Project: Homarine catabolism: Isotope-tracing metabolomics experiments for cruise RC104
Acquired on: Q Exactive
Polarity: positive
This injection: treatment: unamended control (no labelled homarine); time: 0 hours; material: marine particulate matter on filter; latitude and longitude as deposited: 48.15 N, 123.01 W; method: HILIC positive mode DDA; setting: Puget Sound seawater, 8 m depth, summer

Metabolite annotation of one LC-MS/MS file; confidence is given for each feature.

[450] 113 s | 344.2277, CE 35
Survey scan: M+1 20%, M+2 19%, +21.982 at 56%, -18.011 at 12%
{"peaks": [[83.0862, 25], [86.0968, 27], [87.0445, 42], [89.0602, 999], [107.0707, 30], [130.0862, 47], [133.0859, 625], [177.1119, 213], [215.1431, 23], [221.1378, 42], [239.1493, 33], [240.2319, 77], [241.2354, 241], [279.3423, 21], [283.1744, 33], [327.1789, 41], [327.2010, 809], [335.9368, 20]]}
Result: C14H30O8, seen as [M+NH4]+; assigned to heptaethylene glycol, OCCOCCOCCOCCOCCOCCOCCO. Likely class: Organooxygen compounds. Confidence 0.93.
Ranked candidates for C14H30O8 [M+NH4]+: heptaethylene glycol, OCCOCCOCCOCCOCCOCCOCCO, p=0.93; none of these, p=0.07

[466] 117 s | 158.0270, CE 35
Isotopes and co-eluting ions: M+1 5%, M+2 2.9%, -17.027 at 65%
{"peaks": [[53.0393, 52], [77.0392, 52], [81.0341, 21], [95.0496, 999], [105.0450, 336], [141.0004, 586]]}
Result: The ion is C6H8NO2S+. Likely class: Benzene and substituted derivatives. Confidence 1.00.

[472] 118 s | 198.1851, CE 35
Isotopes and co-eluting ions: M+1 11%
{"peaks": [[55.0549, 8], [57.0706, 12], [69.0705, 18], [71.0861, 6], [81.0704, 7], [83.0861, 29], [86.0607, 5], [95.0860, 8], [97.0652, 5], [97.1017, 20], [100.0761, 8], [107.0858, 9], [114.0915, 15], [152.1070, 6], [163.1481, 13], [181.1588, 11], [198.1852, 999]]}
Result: Main product ions: 97.1017 C7H13+, 83.0861 C6H11+, 69.0705 C5H9+. The ion is C12H24NO+. Confidence 1.00.

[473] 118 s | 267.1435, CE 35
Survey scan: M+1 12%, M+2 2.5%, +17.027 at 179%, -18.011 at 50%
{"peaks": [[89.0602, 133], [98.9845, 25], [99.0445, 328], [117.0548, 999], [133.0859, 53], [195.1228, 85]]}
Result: The ion is C11H23O7+. Likely class: Carboxylic acids and derivatives. Confidence 1.00.

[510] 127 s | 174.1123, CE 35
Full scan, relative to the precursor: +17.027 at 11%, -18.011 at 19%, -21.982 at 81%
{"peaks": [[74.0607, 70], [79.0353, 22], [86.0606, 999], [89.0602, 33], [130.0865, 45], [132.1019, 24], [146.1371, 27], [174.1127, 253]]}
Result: Fragment formulas: 130.0865 C6H12NO2+, 86.0606 C4H8NO+, 74.0607 C3H8NO+. Ion C8H16NO3+, likely [M+H]+ of C8H15NO3; structure open. Confidence 0.86.
Ranked candidates for C8H15NO3 [M+H]+: N-acetyl-l-leucine, CC(=O)NC(CC(C)C)C(=O)O, p=0.14; none of these, p=0.86

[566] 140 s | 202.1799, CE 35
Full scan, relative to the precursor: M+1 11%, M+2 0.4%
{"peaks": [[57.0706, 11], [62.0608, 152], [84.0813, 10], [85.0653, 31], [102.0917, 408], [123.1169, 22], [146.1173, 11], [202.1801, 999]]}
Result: [M+H]+, C11H23NO2, OCCN1C(C)(C)CC(O)CC1(C)C, 4-Hydroxy-1-(2-hydroxyethyl)-2,2,6,6-tetramethylpiperidine [level 2]

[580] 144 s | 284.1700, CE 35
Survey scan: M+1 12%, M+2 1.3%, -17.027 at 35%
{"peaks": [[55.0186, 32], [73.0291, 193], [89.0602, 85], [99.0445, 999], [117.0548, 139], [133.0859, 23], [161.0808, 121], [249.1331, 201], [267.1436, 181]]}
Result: Ion C11H26NO7+, likely [M+NH4]+ of C11H22O7; structure open. Confidence 1.00.
Ranked candidates for C11H22O7 [M+NH4]+: O=C(O)CCOCCOCCOCCOCCO (in silico), p=0.10; O=C(CCOCCOCCOCCO)OCCO (in silico), p=0.05; none of these, p=0.85

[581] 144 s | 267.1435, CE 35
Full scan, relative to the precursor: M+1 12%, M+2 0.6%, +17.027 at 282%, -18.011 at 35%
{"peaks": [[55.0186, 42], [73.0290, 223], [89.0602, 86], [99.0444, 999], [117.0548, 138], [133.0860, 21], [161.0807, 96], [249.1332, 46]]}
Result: The ion is C11H23O7+. Confidence 1.00.

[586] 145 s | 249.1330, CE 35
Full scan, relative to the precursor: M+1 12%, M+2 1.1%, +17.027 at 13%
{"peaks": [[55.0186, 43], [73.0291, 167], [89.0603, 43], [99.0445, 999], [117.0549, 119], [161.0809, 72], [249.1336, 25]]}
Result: The ion is C11H21O6+. Confidence 0.99.

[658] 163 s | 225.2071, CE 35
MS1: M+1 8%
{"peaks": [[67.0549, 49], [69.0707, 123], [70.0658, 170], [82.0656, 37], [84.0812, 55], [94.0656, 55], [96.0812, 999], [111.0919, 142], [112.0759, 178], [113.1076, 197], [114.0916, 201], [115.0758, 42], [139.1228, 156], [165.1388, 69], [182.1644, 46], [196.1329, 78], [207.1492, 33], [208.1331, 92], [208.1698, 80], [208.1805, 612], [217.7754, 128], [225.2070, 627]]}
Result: Fragment formulas: 208.1805 C12H22N3+, 113.1076 C6H13N2+, 96.0812 C6H10N+, 70.0658 C4H8N+. The ion is C12H25N4+. Confidence 0.93.

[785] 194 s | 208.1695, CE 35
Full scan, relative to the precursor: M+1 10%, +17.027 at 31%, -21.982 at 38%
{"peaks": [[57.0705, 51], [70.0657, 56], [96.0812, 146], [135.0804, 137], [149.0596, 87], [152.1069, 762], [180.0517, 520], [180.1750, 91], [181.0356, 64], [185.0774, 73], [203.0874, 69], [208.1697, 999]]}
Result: The ion is C13H22NO+. Confidence 0.97.

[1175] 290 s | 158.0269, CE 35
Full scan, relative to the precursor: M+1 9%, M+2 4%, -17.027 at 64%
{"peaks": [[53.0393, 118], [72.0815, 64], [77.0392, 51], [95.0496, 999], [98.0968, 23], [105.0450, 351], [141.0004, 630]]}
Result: Assigned ions: 141.0004 C6H5O2S+, 95.0496 C6H7O+, 77.0392 C6H5+, 53.0393 C4H5+. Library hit: Benzenesulfonamide; C6H7NO2S; [M+H]+; N=S(=O)(O)c1ccccc1.

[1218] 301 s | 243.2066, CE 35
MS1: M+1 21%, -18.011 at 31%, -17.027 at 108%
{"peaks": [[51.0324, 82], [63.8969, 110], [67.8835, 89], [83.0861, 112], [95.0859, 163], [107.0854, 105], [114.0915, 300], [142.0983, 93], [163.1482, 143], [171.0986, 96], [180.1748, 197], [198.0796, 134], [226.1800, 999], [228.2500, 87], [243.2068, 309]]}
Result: Main product ions: 226.1800 C13H24NO2+, 180.1748 C12H22N+, 114.0915 C6H12NO+, 95.0859 C7H11+. The ion is C13H27N2O2+. Confidence 0.99.

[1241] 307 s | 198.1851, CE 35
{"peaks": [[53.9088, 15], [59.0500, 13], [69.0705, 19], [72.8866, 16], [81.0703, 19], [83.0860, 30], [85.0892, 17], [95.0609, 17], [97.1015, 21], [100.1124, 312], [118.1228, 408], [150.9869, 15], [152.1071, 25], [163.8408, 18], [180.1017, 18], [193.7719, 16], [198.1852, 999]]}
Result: The ion is C12H24NO+. Confidence 0.99.

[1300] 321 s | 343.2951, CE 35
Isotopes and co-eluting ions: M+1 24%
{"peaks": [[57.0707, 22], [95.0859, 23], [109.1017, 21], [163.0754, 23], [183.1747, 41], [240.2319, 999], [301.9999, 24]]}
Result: C19H39N2O3, seen as [M]+. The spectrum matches Lauramidopropyl betaine, C(CC)CCCCCCCCC(=O)NCCC[N+](C)(C)CC(=O)O (MSI level 2). Chain, branch and double-bond positions are not determined. Class: Organic acids and derivatives > Carboxylic acids and derivatives.

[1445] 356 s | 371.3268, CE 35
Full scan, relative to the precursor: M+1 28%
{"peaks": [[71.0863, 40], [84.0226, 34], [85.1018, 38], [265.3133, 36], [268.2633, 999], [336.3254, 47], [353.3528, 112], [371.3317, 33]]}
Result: The ion is C21H43N2O3+. Confidence 1.00.

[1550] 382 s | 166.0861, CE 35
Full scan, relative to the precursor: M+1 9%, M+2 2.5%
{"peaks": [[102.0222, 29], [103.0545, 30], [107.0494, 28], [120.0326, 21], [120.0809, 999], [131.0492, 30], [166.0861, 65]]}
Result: Neutral losses: CH2O2 (formic acid (or H2O + CO)) to 120.0809. Diagnostic: 120.0809 phenylalanine immonium. C9H11NO2, seen as [M+H]+. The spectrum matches Phenylalanine, c1cccc(CC(N)C(=O)O)c1 (MSI level 2). Belongs to Organic acids and derivatives / Carboxylic acids and derivatives.

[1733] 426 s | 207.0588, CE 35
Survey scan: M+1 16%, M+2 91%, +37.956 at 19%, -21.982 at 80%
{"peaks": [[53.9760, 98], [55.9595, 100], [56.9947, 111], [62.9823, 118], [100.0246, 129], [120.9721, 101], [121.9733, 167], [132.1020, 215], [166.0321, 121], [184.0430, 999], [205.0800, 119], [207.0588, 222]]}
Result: No annotation.

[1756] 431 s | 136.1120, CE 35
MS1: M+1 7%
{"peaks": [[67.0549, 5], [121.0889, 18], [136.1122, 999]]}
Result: The ion is C9H14N+. Confidence 1.00.

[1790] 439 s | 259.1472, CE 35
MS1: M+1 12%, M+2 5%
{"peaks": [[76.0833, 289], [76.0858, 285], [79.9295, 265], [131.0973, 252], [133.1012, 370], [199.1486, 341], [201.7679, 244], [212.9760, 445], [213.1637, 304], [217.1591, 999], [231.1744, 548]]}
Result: Unknown.

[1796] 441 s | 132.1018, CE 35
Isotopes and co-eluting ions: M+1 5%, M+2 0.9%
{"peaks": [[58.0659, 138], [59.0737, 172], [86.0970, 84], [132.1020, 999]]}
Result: The ion is C6H14NO2+. Confidence 1.00.
Ranked candidates for C6H13NO2 [M+H]+: Alanine betaine, CC(C(=O)[O-])[N+](C)(C)C, p=0.27; none of these, p=0.73

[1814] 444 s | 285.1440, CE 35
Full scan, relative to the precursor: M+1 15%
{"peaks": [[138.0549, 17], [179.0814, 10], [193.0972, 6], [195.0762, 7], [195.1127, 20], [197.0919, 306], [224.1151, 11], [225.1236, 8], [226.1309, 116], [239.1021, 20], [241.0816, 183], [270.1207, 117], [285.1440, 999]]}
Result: Fragment formulas: 241.0816 C10H13N2O5+, 197.0919 C9H13N2O3+, 195.1127 C10H15N2O2+. C13H20N2O5, seen as [M+H]+; assigned to Palythene, CC=CNC1=C(OC)C(=NCC(=O)O)CC(O)(CO)C1. Likely class: Carboxylic acids and derivatives. Confidence 0.98.
Ranked candidates for C13H20N2O5 [M+H]+: Palythene, CC=CNC1=C(OC)C(=NCC(=O)O)CC(O)(CO)C1, p=0.98; none of these, p=0.02

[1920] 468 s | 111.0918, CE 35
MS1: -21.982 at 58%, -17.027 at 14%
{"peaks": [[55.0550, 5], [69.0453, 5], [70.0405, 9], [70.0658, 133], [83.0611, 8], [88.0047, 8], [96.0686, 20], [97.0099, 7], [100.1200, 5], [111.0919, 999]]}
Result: Main product ions: 83.0611 C4H7N2+, 70.0658 C4H8N+, 69.0453 C3H5N2+, 55.0550 C4H7+. The ion is C6H11N2+. Confidence 0.99.

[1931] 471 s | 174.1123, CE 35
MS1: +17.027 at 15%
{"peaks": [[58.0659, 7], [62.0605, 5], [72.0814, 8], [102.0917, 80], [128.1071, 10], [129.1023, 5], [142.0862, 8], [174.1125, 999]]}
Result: Peaks explained: 142.0862 C7H12NO2+, 128.1071 C7H14NO+, 102.0917 C5H12NO+, 72.0814 C4H10N+, 62.0605 C2H8NO+, 58.0659 C3H8N+. The ion is C8H16NO3+. Confidence 0.97.

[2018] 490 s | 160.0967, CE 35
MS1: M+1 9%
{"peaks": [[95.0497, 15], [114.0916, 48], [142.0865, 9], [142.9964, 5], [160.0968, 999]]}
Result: Ion C7H14NO3+, likely [M+H]+ of C7H13NO3; structure open. Confidence 0.92.
Ranked candidates for C7H13NO3 [M+H]+: Betonicine, C[N+]1(C)CC(O)CC1C(=O)[O-], p=0.30; 4-hydroxy-1-methylpiperidine-2-carboxylic acid, CN1CCC(O)CC1C(=O)O, p=0.04; none of these, p=0.66
